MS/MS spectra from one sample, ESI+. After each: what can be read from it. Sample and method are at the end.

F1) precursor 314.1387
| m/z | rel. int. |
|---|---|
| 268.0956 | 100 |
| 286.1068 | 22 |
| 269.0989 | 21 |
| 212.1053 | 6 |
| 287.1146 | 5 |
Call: Composition C18H20NO4+; not identified further. Class: Coumarins and derivatives. Estimated probability 1.00. RT = 334 s

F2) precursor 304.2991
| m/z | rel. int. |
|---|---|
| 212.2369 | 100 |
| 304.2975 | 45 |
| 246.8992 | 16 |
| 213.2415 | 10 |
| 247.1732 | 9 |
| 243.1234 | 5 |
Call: Composition C21H38N+; not identified further. Class: Benzene and substituted derivatives. Estimated probability 1.00. RT = 388 s

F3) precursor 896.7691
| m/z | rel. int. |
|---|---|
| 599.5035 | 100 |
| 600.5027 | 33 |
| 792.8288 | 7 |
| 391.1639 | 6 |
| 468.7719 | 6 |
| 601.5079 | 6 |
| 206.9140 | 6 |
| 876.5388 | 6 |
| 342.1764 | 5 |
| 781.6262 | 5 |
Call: Level 3: TG 54:6 | C57H98O6 | [M+NH4]+. Sum composition; the individual chains are not resolved. RT = 529 s

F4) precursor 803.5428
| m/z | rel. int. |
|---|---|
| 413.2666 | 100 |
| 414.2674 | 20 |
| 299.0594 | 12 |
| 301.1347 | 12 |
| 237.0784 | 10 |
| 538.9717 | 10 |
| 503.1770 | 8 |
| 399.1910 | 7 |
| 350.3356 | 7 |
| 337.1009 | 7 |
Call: Composition C48H76NaO8+; not identified further. Class: Steroids and steroid derivatives. Estimated probability 0.92. RT = 558 s

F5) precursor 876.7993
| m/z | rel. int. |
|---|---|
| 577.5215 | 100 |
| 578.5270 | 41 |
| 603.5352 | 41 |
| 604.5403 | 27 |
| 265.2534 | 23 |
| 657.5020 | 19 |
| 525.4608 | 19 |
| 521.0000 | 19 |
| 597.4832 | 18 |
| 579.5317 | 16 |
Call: [M+NH4]+ of TG 52:2, C55H102O6 (rule-based lipid annotation). RT = 565 s

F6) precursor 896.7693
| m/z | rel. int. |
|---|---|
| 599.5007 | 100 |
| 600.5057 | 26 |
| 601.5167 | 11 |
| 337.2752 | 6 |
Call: Level 3: TG 54:6 | C57H98O6 | [M+NH4]+. RT = 589 s

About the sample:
Instrument: maXis
Method: C18 reversed phase, ESI, maXis Q-TOF
Run type: blank
Dataset: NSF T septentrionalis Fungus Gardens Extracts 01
